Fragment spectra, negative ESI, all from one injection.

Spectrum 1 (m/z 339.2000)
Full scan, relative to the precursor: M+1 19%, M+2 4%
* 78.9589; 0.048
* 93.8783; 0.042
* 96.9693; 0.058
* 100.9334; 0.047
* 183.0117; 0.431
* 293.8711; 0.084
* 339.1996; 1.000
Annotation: Ion C19H31O3S-, likely [M-H]- of C19H32O3S; structure open. Likely class: Benzene and substituted derivatives. RT 732 s. CE 35.
Peaks:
- 183.0117 C8H7O3S-
- 339.1996 precursor
Possible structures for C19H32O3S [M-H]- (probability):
- 4-tridecan-3-ylbenzenesulfonic acid, CCCCCCCCCCC(CC)c1ccc(S(=O)(=O)O)cc1: 0.08
- 4-tridecan-7-ylbenzenesulfonic acid, CCCCCCC(CCCCCC)c1ccc(S(=O)(=O)O)cc1: 0.05
- 4-tridecan-4-ylbenzenesulfonic acid, CCCCCCCCCC(CCC)c1ccc(S(=O)(=O)O)cc1: 0.05
- 4-tridecylbenzenesulfonic acid, CCCCCCCCCCCCCc1ccc(S(=O)(=O)O)cc1: 0.03
- something else: 0.79

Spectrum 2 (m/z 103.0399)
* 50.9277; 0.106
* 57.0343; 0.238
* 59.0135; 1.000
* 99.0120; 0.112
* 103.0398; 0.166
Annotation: Composition C4H7O3-; not identified further. RT 763 s. CE 35.
Peaks:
- 57.0343 C3H5O- (loss of CH2O2)
- 59.0135 C2H3O2- (loss of C2H4O)
- 103.0398 precursor

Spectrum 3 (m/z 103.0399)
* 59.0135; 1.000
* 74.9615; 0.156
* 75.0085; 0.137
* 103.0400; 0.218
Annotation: Composition C4H7O3-; not identified further. RT 741 s. CE 35.
Peaks:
- 59.0135 C2H3O2- (loss of C2H4O)
- 75.0085 C2H3O3- (loss of C2H4)
- 103.0400 precursor

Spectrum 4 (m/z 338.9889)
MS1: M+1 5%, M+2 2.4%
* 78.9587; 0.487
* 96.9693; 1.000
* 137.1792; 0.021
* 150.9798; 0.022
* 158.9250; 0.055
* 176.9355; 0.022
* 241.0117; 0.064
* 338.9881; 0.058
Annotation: Ion C6H13O12P2-, likely [M-H]- of C6H14O12P2; structure open. RT 781 s. CE 35.
Peaks:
- 78.9587 O3P-
- 96.9693 H2O4P-
- 241.0117 C6H10O8P- (loss of H3PO4)
- 338.9881 precursor
Possible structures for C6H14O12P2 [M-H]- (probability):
- Fosfructose, O=P(O)(O)OCC1OC(O)(COP(=O)(O)O)C(O)C1O: 0.30
- 1,6-di-O-phosphono-fructose, O=C(COP(=O)(O)O)C(O)C(O)C(O)COP(=O)(O)O: 0.14
- Fructose 2,6-bisphosphate, O=P(O)(O)OCC1OC(CO)(OP(=O)(O)O)C(O)C1O: 0.13
- something else: 0.43

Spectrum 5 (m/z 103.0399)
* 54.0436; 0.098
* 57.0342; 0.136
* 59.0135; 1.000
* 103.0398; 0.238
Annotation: Composition C4H7O3-; not identified further. RT 768 s. CE 35.
Peaks:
- 57.0342 C3H5O- (loss of CH2O2)
- 59.0135 C2H3O2- (loss of C2H4O)
- 103.0398 precursor

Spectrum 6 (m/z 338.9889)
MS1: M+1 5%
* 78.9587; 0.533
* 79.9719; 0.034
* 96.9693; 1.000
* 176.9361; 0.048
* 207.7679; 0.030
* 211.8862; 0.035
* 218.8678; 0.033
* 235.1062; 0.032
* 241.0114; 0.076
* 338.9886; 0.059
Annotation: Ion C6H13O12P2-, likely [M-H]- of C6H14O12P2; structure open. Likely class: Organooxygen compounds. RT 771 s. CE 35.
Peaks:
- 78.9587 O3P-
- 96.9693 H2O4P-
- 241.0114 C6H10O8P- (loss of H3PO4)
- 338.9886 precursor
Possible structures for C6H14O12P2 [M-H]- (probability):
- Fosfructose, O=P(O)(O)OCC1OC(O)(COP(=O)(O)O)C(O)C1O: 0.30
- 1,6-di-O-phosphono-fructose, O=C(COP(=O)(O)O)C(O)C(O)C(O)COP(=O)(O)O: 0.14
- Fructose 2,6-bisphosphate, O=P(O)(O)OCC1OC(CO)(OP(=O)(O)O)C(O)C1O: 0.13
- something else: 0.43

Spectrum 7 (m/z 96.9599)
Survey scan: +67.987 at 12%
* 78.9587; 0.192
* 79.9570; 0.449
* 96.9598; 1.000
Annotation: Composition HO4S-; not identified further. Possibly formed in the source. RT 746 s. CE 35.

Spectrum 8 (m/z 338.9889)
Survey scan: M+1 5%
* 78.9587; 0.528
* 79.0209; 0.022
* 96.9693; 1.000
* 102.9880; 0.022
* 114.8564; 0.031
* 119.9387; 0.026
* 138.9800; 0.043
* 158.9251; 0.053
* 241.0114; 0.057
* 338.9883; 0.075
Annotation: Ion C6H13O12P2-, likely [M-H]- of C6H14O12P2; structure open. Likely class: Organooxygen compounds. RT 776 s. CE 35.
Peaks:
- 78.9587 O3P-
- 96.9693 H2O4P-
- 138.9800 C2H4O5P-
- 241.0114 C6H10O8P- (loss of H3PO4)
- 338.9883 precursor
Possible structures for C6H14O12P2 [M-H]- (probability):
- Fosfructose, O=P(O)(O)OCC1OC(O)(COP(=O)(O)O)C(O)C1O: 0.30
- 1,6-di-O-phosphono-fructose, O=C(COP(=O)(O)O)C(O)C(O)C(O)COP(=O)(O)O: 0.14
- Fructose 2,6-bisphosphate, O=P(O)(O)OCC1OC(CO)(OP(=O)(O)O)C(O)C1O: 0.13
- something else: 0.43

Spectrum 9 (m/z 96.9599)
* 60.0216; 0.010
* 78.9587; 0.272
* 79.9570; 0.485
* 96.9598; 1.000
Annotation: Composition HO4S-; not identified further. Possibly formed in the source. RT 736 s. CE 35.

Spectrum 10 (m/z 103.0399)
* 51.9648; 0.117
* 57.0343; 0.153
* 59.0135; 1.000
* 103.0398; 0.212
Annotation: Composition C4H7O3-; not identified further. RT 777 s. CE 35.
Peaks:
- 57.0343 C3H5O- (loss of CH2O2)
- 59.0135 C2H3O2- (loss of C2H4O)
- 103.0398 precursor

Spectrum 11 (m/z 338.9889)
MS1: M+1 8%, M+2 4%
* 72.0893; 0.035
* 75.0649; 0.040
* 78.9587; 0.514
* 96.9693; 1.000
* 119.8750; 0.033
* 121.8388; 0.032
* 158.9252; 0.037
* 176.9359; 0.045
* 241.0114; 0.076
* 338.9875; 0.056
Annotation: Ion C6H13O12P2-, likely [M-H]- of C6H14O12P2; structure open. Likely class: Organooxygen compounds. RT 766 s. CE 35.
Peaks:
- 78.9587 O3P-
- 96.9693 H2O4P-
- 241.0114 C6H10O8P- (loss of H3PO4)
- 338.9875 precursor
Possible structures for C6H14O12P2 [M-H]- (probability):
- Fosfructose, O=P(O)(O)OCC1OC(O)(COP(=O)(O)O)C(O)C1O: 0.30
- 1,6-di-O-phosphono-fructose, O=C(COP(=O)(O)O)C(O)C(O)C(O)COP(=O)(O)O: 0.14
- Fructose 2,6-bisphosphate, O=P(O)(O)OCC1OC(CO)(OP(=O)(O)O)C(O)C1O: 0.13
- something else: 0.43

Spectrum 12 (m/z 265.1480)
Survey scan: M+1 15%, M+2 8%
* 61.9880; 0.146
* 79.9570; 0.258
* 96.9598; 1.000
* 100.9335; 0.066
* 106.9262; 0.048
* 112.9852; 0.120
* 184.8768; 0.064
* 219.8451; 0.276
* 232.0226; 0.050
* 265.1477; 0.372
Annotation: Composition C12H25O4S-; not identified further. Likely class: Organic sulfuric acids and derivatives. RT 733 s. CE 35.
Peaks:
- 96.9598 HO4S-
- 265.1477 precursor

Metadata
Source: Homo sapiens
Instrument: Thermo Fusion Tribrid Orbitrap
Run details: material: colon biopsy; treatment: none (non-IBD control); clinical group: non-IBD control; factor: Control; sample source: Biopsy; chromatography: Reversed phase; ACQUITY UPLC CSH C18 (100 x 1 mm, 1.7 um)
Title: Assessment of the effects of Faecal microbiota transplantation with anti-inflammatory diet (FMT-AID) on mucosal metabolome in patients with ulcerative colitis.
